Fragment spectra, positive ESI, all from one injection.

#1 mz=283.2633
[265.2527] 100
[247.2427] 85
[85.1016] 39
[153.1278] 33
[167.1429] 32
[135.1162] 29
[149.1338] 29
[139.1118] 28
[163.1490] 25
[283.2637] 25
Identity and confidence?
Composition C18H35O2+; not identified further. Retention time: 387 s.
Fragment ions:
- 85.1016 C6H13+
- 135.1162 C10H15+
- 139.1118 C9H15O+
- 153.1278 C10H17O+
- 167.1429 C11H19O+
- 247.2427 C18H31+ loss of 2 H2O
- 265.2527 C18H33O+ loss of H2O
- 283.2637 C18H35O2+ precursor

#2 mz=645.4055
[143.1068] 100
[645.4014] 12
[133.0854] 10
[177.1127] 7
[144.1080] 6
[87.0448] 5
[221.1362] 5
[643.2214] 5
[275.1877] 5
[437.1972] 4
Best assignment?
Composition C30H61O14+; not identified further. Retention time: 264 s.
Fragment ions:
- 87.0448 C4H7O2+
- 143.1068 C8H15O2+
- 177.1127 C8H17O4+
- 645.4014 C30H61O14+ precursor

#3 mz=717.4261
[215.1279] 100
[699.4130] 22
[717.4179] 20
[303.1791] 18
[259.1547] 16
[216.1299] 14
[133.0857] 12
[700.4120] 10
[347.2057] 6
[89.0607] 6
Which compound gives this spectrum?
C33H65O16+; most likely C33H64O16 as [M+H]+. No structure assigned. Retention time: 240 s.
Ranked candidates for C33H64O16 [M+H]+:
- 0.21 O=C(O)CCCCCCCC(=O)OCCOCCOCCOCCOCCOCCOCCOCCOCCOCCOCCOCCO (in silico)
- 0.79 none of these
Fragment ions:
- 215.1279 C11H19O4+
- 259.1547 C13H23O5+
- 303.1791 C15H27O6+
- 347.2057 C17H31O7+
- 699.4130 C33H63O15+ loss of H2O
- 717.4179 C33H65O16+ precursor

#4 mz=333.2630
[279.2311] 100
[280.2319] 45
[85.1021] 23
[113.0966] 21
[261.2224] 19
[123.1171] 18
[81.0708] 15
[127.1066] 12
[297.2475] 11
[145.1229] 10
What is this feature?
Composition C18H37O5+; not identified further. Retention time: 287 s.
Ranked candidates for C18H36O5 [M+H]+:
- 0.18 Isophloionolic acid, O=C(O)CCCCCCCC(O)C(O)CCCCCCCCO
- 0.05 9,10,13-trihydroxystearic acid, CCCCCC(O)CCC(O)C(O)CCCCCCCC(=O)O
- 0.77 none of these
Fragment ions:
- 113.0966 C7H13O+
- 123.1171 C9H15+
- 145.1229 C8H17O2+
- 261.2224 C18H29O+ loss of H8O4
- 279.2311 C18H31O2+ loss of 3 H2O

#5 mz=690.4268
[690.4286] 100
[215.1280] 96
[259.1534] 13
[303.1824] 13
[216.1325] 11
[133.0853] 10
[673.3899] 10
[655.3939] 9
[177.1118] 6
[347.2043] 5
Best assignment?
C31H64NO15+; most likely C31H60O15 as [M+NH4]+. No structure assigned. Retention time: 238 s.
Ranked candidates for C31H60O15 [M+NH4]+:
- 0.19 O=C(O)CCCCCCCC(=O)OCCOCCOCCOCCOCCOCCOCCOCCOCCOCCOCCO (in silico)
- 0.81 none of these
Fragment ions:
- 177.1118 C8H17O4+
- 215.1280 C11H19O4+
- 259.1534 C13H23O5+
- 303.1824 C18H25NO3+•
- 347.2043 C17H31O7+
- 690.4286 C31H64NO15+ precursor

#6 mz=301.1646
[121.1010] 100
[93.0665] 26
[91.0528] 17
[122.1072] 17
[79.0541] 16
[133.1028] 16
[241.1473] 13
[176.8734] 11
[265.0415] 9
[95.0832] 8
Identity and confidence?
Composition C15H25O6+; not identified further. Retention time: 277 s.
Fragment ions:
- 79.0541 C6H7+
- 121.1010 C9H13+

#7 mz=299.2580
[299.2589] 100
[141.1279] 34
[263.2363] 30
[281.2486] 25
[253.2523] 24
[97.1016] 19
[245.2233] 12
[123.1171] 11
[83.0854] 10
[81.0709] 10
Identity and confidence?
Composition C18H35O3+; not identified further. Retention time: 398 s.
Fragment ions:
- 83.0854 C6H11+
- 97.1016 C7H13+
- 123.1171 C9H15+
- 141.1279 C9H17O+
- 253.2523 C17H33O+ loss of CH2O2
- 263.2363 C18H31O+ loss of 2 H2O
- 281.2486 C18H33O2+ loss of H2O
- 299.2589 C18H35O3+ precursor

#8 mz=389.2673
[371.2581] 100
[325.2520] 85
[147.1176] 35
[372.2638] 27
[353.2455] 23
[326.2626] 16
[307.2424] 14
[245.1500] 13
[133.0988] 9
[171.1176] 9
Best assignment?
Composition C24H37O4+; not identified further. Class: Steroids and steroid derivatives. May be an in-source fragment. Retention time: 307 s.
Fragment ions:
- 171.1176 C13H15+
- 307.2424 C23H31+ loss of CH6O4
- 325.2520 C23H33O+ loss of CH2O2 + H2O
- 353.2455 C24H33O2+ loss of 2 H2O
- 371.2581 C24H35O3+ loss of H2O

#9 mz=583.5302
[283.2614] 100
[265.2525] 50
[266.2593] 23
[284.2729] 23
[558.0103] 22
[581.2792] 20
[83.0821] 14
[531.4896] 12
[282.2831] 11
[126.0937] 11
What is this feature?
Composition C36H71O5+; not identified further. Retention time: 573 s.
Ranked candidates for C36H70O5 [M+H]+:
- 0.13 2-(2-hexadecanoyloxyethoxy)ethyl hexadecanoate, CCCCCCCCCCCCCCCC(=O)OCCOCCOC(=O)CCCCCCCCCCCCCCC
- 0.06 12-(12-hydroxyoctadecanoyloxy)octadecanoic acid, CCCCCCC(O)CCCCCCCCCCC(=O)OC(CCCCCC)CCCCCCCCCCC(=O)O
- 0.04 17-(17-carboxyheptadecan-2-yloxy)octadecanoic acid, CC(CCCCCCCCCCCCCCCC(=O)O)OC(C)CCCCCCCCCCCCCCCC(=O)O
- 0.03 12-(7-hydroxyoctadecanoyloxy)octadecanoic acid, CCCCCCCCCCCC(O)CCCCCC(=O)OC(CCCCCC)CCCCCCCCCCC(=O)O
- 0.74 none of these
Fragment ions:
- 265.2525 C18H33O+
- 283.2614 C18H35O2+

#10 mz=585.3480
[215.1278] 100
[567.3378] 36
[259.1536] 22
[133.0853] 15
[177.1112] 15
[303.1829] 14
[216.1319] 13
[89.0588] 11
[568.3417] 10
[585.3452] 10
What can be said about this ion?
C27H53O13+; most likely C27H52O13 as [M+H]+. No structure assigned. Retention time: 234 s.
Ranked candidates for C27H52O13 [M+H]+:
- 0.17 O=C(O)CCCCCCCC(=O)OCCOCCOCCOCCOCCOCCOCCOCCOCCO (in silico)
- 0.04 O=C(CCCCCCCC(=O)OCCOCCOCCOCCOCCO)OCCOCCOCCOCCO (in silico)
- 0.79 none of these
Fragment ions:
- 89.0588 C4H9O2+
- 177.1112 C8H17O4+
- 215.1278 C11H19O4+
- 259.1536 C13H23O5+
- 567.3378 C27H51O12+ loss of H2O
- 585.3452 C27H53O13+ precursor

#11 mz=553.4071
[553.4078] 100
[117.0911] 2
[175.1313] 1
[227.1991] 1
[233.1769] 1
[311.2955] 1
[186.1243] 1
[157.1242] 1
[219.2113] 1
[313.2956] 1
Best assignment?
Composition C30H58NaO7+; not identified further. Another ion of the same compound would help confirm this. Retention time: 526 s.
Fragment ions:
- 117.0911 C6H13O2+
- 219.2113 C16H27+
- 227.1991 C14H27O2+
- 311.2955 C20H39O2+
- 553.4078 C30H58NaO7+ precursor

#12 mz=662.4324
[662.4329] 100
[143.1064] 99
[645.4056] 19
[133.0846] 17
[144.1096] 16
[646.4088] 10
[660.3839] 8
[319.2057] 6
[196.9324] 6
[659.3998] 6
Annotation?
Composition C30H64NO14+; not identified further. Retention time: 264 s.
Fragment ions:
- 143.1064 C8H15O2+
- 319.2057 C23H27O+
- 645.4056 C30H61O14+ loss of NH3
- 662.4329 C30H64NO14+ precursor

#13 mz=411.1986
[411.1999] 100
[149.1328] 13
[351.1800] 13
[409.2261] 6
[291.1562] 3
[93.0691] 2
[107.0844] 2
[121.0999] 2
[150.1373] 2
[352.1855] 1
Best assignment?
C19H32NaO8+; most likely C19H32O8 as [M+Na]+. No structure assigned. Retention time: 315 s.
Fragment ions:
- 93.0691 C7H9+
- 107.0844 C8H11+
- 149.1328 C11H17+
- 291.1562 C15H24NaO4+
- 351.1800 C19H27O6+ loss of H5NaO2
- 411.1999 C19H32NaO8+ precursor

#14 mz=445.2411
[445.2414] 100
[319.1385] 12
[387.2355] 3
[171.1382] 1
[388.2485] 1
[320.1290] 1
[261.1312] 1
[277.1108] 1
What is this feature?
C20H38NaO9+; most likely C20H38O9 as [M+Na]+. No structure assigned. Class: Carboxylic acids and derivatives. Retention time: 297 s.
Ranked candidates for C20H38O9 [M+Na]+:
- 0.45 CCCCCCCC(=O)OCCOCCOCCOCCOCCOCC(=O)O
- 0.26 CCCCC(CC)C(=O)OCCOCCOCCOCCOCCOCC(=O)O
- 0.29 none of these
Fragment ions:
- 171.1382 C10H19O2+
- 319.1385 C14H23O8+
- 445.2414 C20H38NaO9+ precursor

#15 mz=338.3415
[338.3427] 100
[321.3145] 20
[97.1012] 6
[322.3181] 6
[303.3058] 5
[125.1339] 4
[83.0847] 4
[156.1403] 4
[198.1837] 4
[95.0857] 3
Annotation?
C22H44NO+; most likely C22H43NO as [M+H]+. No structure assigned. Retention time: 500 s.
Fragment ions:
- 83.0847 C6H11+
- 95.0857 C7H11+
- 97.1012 C7H13+
- 198.1837 C12H24NO+
- 303.3058 C22H39+ loss of H2O + NH3
- 321.3145 C22H41O+ loss of NH3
- 338.3427 C22H44NO+ precursor

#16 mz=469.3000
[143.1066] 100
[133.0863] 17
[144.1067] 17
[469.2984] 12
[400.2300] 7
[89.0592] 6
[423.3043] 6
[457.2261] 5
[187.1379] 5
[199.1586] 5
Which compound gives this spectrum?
Composition C22H45O10+; not identified further. Retention time: 257 s.
Fragment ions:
- 89.0592 C4H9O2+
- 143.1066 C8H15O2+
- 469.2984 C22H45O10+ precursor

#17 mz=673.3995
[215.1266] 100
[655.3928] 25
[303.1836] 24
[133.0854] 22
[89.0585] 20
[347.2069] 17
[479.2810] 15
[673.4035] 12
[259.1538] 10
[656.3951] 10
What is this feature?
C31H61O15+; most likely C31H60O15 as [M+H]+. No structure assigned. Retention time: 239 s.
Ranked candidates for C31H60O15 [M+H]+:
- 0.22 O=C(O)CCCCCCCC(=O)OCCOCCOCCOCCOCCOCCOCCOCCOCCOCCOCCO (in silico)
- 0.78 none of these
Fragment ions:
- 89.0585 C4H9O2+
- 215.1266 C11H19O4+
- 259.1538 C13H23O5+
- 347.2069 C17H31O7+
- 655.3928 C31H59O14+ loss of H2O
- 673.4035 C31H61O15+ precursor

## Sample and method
Organism or sample type: Homo sapiens
Acquired on: maXis impact HD
Preparation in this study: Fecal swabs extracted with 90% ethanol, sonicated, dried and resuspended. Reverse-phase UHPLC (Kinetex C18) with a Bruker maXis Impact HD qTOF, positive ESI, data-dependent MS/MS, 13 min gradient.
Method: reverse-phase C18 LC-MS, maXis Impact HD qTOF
Material: stool (fecal swab)
Extract: 90% ethanol-water
Dataset: American Gut Phase 1 - Metabolomics
Keywords: human, stool, fecal, metabolome
Accession: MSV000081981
